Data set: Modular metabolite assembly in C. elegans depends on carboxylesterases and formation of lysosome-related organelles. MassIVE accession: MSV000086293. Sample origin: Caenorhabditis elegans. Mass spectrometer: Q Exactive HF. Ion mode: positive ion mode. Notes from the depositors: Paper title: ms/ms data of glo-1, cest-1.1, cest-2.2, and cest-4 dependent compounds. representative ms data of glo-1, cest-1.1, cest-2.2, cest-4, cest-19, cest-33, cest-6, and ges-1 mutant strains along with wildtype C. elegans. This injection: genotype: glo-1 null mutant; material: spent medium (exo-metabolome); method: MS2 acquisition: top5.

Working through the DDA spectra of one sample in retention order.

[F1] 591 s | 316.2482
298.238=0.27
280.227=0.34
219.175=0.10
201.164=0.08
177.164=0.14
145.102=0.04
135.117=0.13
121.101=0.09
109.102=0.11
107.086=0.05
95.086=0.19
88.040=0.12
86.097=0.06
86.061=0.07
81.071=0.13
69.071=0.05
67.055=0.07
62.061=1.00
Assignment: Composition C17H34NO4+; not identified further.

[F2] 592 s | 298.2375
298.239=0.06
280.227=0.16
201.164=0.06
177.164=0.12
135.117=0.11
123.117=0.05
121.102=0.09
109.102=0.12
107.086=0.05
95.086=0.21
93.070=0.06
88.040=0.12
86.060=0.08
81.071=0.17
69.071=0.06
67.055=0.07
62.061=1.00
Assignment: Composition C17H32NO3+; not identified further. May be an in-source fragment of F1.

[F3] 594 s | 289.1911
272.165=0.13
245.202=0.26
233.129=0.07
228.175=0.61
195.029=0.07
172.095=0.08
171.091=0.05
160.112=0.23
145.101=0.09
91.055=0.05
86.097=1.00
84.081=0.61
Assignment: Ion C17H25N2O2+, likely [M+H]+ of C17H24N2O2; structure open.

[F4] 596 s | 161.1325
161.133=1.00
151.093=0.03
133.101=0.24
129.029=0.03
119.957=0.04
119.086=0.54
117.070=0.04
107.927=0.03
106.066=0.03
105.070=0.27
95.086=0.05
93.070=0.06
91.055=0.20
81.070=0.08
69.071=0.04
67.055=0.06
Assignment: Composition C12H17+; not identified further.

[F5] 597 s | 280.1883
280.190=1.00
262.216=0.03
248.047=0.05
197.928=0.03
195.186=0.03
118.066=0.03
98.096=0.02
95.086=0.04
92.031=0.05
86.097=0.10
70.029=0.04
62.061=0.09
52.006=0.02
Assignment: Ion C14H27NNaO3+, likely [M+Na]+ of C14H27NO3; structure open. Another ion of the same compound would help confirm this.

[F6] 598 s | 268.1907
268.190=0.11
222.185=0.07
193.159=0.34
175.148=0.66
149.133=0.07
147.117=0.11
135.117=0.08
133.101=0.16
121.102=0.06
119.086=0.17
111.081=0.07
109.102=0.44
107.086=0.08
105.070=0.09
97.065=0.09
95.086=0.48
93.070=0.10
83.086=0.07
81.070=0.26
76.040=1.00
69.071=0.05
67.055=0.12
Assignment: Composition C15H26NO3+; not identified further.

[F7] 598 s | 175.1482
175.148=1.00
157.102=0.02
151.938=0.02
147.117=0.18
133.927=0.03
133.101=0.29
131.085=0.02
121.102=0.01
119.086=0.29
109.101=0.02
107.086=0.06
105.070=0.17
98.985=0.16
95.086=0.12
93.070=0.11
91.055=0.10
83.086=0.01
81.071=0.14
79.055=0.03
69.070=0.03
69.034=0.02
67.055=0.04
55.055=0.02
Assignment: Composition C13H19+; not identified further.
Candidates for C13H20O [M+H-H2O]+, with the chance of each: 2,5,5-trimethyl-1,3,6,7-tetrahydronaphthalen-2-ol, CC1(O)CC=C2C(=CCCC2(C)C)C1 (0.12); CC1=CC2=CC(O)CC(C)(C)C2CC1 (in silico) (0.03); not listed (0.85)

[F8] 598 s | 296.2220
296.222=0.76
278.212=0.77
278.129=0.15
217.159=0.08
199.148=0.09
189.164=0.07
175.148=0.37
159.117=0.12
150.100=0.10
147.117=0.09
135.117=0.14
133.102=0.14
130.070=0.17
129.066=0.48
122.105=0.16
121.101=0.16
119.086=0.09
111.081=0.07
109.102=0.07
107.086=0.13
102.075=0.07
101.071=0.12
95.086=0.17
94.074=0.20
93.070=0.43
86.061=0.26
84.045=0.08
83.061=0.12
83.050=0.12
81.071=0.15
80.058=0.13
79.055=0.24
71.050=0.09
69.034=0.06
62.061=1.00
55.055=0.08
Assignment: Composition C17H30NO3+; not identified further.

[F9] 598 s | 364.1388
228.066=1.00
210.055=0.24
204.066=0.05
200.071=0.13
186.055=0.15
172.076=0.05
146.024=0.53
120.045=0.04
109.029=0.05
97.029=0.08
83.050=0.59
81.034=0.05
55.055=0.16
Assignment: Composition C18H22NO7+; not identified further. Another ion of the same compound would help confirm this.

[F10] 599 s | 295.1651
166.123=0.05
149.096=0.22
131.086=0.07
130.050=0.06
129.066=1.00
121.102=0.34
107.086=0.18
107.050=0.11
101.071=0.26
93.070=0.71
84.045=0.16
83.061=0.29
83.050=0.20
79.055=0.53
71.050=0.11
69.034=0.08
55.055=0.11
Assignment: Ion C15H23N2O4+, likely [M+H]+ of C15H22N2O4; structure open. Class: Carboxylic acids and derivatives.

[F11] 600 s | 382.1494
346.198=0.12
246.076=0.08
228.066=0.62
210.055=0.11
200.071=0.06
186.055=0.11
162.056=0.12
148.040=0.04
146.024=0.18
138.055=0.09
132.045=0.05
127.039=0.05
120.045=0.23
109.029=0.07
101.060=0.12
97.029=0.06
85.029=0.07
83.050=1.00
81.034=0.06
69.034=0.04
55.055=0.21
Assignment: Ion C18H24NO8+, likely [M+H]+ of C18H23NO8; structure open.
Candidates for C18H23NO8 [M+H]+, with the chance of each: CC=C(C)C(=O)OCC1OC(OC(=O)c2ccccc2N)C(O)C(O)C1O (0.16); CC=C(C)C(=O)OCC1OC(Nc2ccccc2C(=O)O)C(O)C(O)C1O (in silico) (0.05); not listed (0.79)

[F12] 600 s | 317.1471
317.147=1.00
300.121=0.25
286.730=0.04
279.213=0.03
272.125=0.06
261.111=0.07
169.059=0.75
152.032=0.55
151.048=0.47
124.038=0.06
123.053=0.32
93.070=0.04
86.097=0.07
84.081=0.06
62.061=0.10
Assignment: Ion C15H22N2NaO4+, likely [M+Na]+ of C15H22N2O4; structure open.

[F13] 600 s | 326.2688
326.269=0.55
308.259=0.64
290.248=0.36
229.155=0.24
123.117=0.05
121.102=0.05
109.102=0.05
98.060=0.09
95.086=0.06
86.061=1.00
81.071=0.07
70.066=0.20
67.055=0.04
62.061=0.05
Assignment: Composition C19H36NO3+; not identified further.

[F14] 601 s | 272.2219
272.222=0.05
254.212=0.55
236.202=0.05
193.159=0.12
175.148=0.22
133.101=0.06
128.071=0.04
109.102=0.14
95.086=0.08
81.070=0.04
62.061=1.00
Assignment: Ion C15H30NO3+, likely [M+H]+ of C15H29NO3; structure open.
Candidates for C15H29NO3 [M+H]+, with the chance of each: CC(=O)CCCCCCCCCCC(=O)NCCO (in silico) (0.14); not listed (0.86)

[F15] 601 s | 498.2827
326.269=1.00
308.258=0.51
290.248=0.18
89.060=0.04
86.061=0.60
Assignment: No confident match or formula.

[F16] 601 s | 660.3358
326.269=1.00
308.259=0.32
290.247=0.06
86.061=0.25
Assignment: Unknown.

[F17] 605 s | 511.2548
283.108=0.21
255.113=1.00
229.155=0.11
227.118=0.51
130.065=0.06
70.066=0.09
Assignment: Ion C27H35N4O6+, likely [M+H]+ of C27H34N4O6; structure open.

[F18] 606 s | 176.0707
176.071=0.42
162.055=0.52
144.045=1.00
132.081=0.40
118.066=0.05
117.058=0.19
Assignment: Ion C10H10NO2+, likely [M+H]+ of C10H9NO2; structure open. Class: Indoles and derivatives.
